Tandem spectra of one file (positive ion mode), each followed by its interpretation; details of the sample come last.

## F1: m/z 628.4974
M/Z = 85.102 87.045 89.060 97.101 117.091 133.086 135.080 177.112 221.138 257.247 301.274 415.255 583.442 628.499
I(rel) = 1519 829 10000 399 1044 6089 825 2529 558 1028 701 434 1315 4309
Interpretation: Ion formula C32H70NO10+; adduct and structure open. Class: Organooxygen compounds. (p = 0.99). Eluted at 416 s.
Peak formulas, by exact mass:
628.499 C32H70NO10+ precursor
583.442 C30H63O10+ (C2H7N lost)
415.255 C18H39O10+
301.274 C18H37O3+
257.247 C16H33O2+
221.138 C10H21O5+
177.112 C8H17O4+
135.080 C9H11O+
133.086 C6H13O3+
117.091 C6H13O2+
89.060 C4H9O2+
87.045 C4H7O2+
85.102 C6H13+

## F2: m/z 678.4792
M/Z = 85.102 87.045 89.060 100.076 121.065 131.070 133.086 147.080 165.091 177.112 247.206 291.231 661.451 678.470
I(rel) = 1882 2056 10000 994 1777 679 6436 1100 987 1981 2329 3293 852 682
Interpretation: Ion formula C35H68NO11+; adduct and structure open. Class: Phenol ethers. (p = 0.99). Eluted at 408 s.
Peak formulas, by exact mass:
661.451 C35H65O11+ (NH3 lost)
291.231 C19H31O2+
247.206 C17H27O+
177.112 C8H17O4+
165.091 C10H13O2+
147.080 C10H11O+
133.086 C6H13O3+
131.070 C6H11O3+
121.065 C8H9O+
89.060 C4H9O2+
87.045 C4H7O2+
85.102 C6H13+

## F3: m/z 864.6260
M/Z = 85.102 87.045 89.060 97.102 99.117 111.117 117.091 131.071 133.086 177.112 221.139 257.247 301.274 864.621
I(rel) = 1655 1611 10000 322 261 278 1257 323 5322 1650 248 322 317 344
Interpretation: C42H90NO16+; most likely C42H86O16 as [M+NH4]+. No structure assigned. Class: Organooxygen compounds. (p = 0.90). Eluted at 413 s.
Peak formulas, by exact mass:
864.621 C42H90NO16+ precursor
177.112 C8H17O4+
133.086 C6H13O3+
117.091 C6H13O2+
89.060 C4H9O2+
87.045 C4H7O2+
85.102 C6H13+
Structure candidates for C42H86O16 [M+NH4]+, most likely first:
CCCCCCCCCCCCOCCOCCOCCOCCOCCOCCOCCOCCOCCOCCOCCOCCOCCOCCOCCO: 0.30
something else: 0.70

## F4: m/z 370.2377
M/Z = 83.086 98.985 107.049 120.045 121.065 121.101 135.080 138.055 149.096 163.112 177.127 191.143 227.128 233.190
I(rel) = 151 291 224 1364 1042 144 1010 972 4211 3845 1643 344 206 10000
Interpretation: C23H32NO3+; most likely C23H31NO3 as [M+H]+. No structure assigned. Class: Benzene and substituted derivatives. (p = 0.97). Eluted at 414 s.
Peak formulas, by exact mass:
233.190 C16H25O+
177.127 C12H17O+
163.112 C11H15O+
149.096 C10H13O+
138.055 C7H8NO2+
135.080 C9H11O+
121.065 C8H9O+
120.045 C7H6NO+

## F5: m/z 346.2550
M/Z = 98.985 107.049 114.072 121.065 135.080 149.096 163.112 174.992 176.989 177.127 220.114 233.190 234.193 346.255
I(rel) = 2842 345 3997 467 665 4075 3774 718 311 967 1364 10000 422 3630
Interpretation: No annotation. Eluted at 385 s.

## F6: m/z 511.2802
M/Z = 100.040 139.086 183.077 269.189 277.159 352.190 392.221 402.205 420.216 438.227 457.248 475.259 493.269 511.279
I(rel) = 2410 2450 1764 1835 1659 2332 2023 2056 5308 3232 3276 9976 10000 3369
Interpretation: C29H39N2O6+; most likely C29H38N2O6 as [M+H]+. No structure assigned. (p = 0.94). Eluted at 388 s.
Peak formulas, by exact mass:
511.279 C29H39N2O6+ precursor
493.269 C29H37N2O5+ (H2O lost)
475.259 C29H35N2O4+ (2 H2O lost)
457.248 C29H33N2O3+ (3 H2O lost)
438.227 C26H32NO5+ (C3H7NO lost)
420.216 C26H30NO4+ (C3H9NO2 lost)
402.205 C26H28NO3+
392.221 C25H30NO3+
352.190 C22H26NO3+
277.159 C20H21O+
269.189 C19H25O+
183.077 C8H11N2O3+
139.086 C7H11N2O+
100.040 C4H6NO2+

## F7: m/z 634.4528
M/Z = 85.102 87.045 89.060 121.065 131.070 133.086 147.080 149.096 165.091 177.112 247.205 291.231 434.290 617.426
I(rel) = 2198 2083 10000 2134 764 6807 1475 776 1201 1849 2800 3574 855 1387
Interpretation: Nonoxynol-9, C33H60O10, [M+NH4]+, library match (level 2). SMILES C(COc1ccc(CCCCCCCCC)cc1)OCCOCCOCCOCCOCCOCCOCCOCCO. Belongs to Phenol ethers. Eluted at 410 s.
Peak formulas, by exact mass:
617.426 C33H61O10+ (NH3 lost)
291.231 C19H31O2+
247.205 C17H27O+
177.112 C8H17O4+
165.091 C10H13O2+
149.096 C10H13O+
147.080 C10H11O+
133.086 C6H13O3+
131.070 C6H11O3+
121.065 C8H9O+
89.060 C4H9O2+
87.045 C4H7O2+
85.102 C6H13+

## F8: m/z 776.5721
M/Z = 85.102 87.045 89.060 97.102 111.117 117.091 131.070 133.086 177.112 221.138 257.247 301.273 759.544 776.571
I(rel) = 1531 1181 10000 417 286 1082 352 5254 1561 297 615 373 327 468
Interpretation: C38H82NO14+; most likely C38H78O14 as [M+NH4]+. No structure assigned. Class: Organooxygen compounds. (p = 0.91). Eluted at 414 s.
Peak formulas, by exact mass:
776.571 C38H82NO14+ precursor
257.247 C16H33O2+
177.112 C8H17O4+
133.086 C6H13O3+
117.091 C6H13O2+
97.102 C7H13+
89.060 C4H9O2+
87.045 C4H7O2+
85.102 C6H13+
Structure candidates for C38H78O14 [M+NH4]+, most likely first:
CCCCCCCCCCCCOCCOCCOCCOCCOCCOCCOCCOCCOCCOCCOCCOCCOCCO: 0.30
something else: 0.70

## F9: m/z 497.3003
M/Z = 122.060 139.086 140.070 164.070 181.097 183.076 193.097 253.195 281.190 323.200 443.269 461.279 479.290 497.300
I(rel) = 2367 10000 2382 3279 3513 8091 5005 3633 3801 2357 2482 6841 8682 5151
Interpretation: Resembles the [M+H]+ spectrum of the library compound (CCC1C(C)CC2C3CC4=CCC(=O)c5c(O)[nH]c(c5O)CCCNC(=O)C=CCC4C3C3OC3C12, m/z 495.2853); the precursor differs by +H2. (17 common, 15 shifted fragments) Formula C29H40N2O5, [M+H]+. Likely change: two more hydrogens (a reduced form). Treat the relationship as a lead only. Eluted at 387 s.
Peak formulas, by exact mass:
497.300 C29H41N2O5+ precursor
479.290 C29H39N2O4+ (H2O lost)
461.279 C29H37N2O3+ (2 H2O lost)
443.269 C29H35N2O2+ (3 H2O lost)
323.200 C22H27O2+
281.190 C20H25O+
253.195 C19H25+
193.097 C10H13N2O2+
183.076 C8H11N2O3+
181.097 C9H13N2O2+
164.070 C9H10NO2+
140.070 C7H10NO2+
139.086 C7H11N2O+
122.060 C7H8NO+

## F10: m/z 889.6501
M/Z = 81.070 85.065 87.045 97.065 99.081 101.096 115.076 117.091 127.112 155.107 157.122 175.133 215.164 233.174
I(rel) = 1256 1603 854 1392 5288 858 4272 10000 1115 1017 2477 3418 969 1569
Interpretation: Ion formula C45H93O16+; adduct and structure open. Class: Organooxygen compounds. (p = 0.94). Eluted at 405 s.
Peak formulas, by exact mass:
233.174 C12H25O4+
215.164 C12H23O3+
175.133 C9H19O3+
157.122 C9H17O2+
155.107 C9H15O2+
127.112 C8H15O+
117.091 C6H13O2+
115.076 C6H11O2+
101.096 C6H13O+
99.081 C6H11O+
97.065 C6H9O+
87.045 C4H7O2+
85.065 C5H9O+
81.070 C6H9+

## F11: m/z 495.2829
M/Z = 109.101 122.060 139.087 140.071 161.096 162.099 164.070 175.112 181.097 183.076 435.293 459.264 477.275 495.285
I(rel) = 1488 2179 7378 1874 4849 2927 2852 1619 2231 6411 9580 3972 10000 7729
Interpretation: C29H39N2O5+; most likely C29H38N2O5 as [M+H]+. No structure assigned. (p = 0.92). Eluted at 407 s.
Peak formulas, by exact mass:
495.285 C29H39N2O5+ precursor
477.275 C29H37N2O4+ (H2O lost)
459.264 C29H35N2O3+ (2 H2O lost)
183.076 C8H11N2O3+
181.097 C9H13N2O2+
175.112 C12H15O+
164.070 C9H10NO2+
161.096 C11H13O+
140.071 C7H10NO2+
139.087 C7H11N2O+
122.060 C7H8NO+
109.101 C8H13+
Structure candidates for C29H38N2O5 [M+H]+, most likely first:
CCC1C(C)CC2C3CC4=CCC(=O)c5c(O)[nH]c(c5O)CCCNC(=O)C=CCC4C3C3OC3C12: 0.11
something else: 0.89

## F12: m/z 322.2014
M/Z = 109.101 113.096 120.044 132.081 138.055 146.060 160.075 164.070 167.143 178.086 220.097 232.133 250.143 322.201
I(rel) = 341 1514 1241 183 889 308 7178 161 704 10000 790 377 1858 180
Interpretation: C18H28NO4+; most likely C18H27NO4 as [M+H]+. No structure assigned. Class: Benzene and substituted derivatives. (p = 0.98). Eluted at 389 s.
Peak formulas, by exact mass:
322.201 C18H28NO4+ precursor
250.143 C14H20NO3+ (C4H8O lost)
220.097 C12H14NO3+
178.086 C10H12NO2+
167.143 C11H19O+
160.075 C10H10NO+
138.055 C7H8NO2+
120.044 C7H6NO+
113.096 C7H13O+

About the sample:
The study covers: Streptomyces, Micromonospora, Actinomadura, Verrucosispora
MS platform: Q Exactive
Sample: medium: medium A1; extract: ethyl acetate; material: bacterial culture crude extract; strain: PTE-010; time: 7 days; method: Q Exactive, C18, positive mode
Project: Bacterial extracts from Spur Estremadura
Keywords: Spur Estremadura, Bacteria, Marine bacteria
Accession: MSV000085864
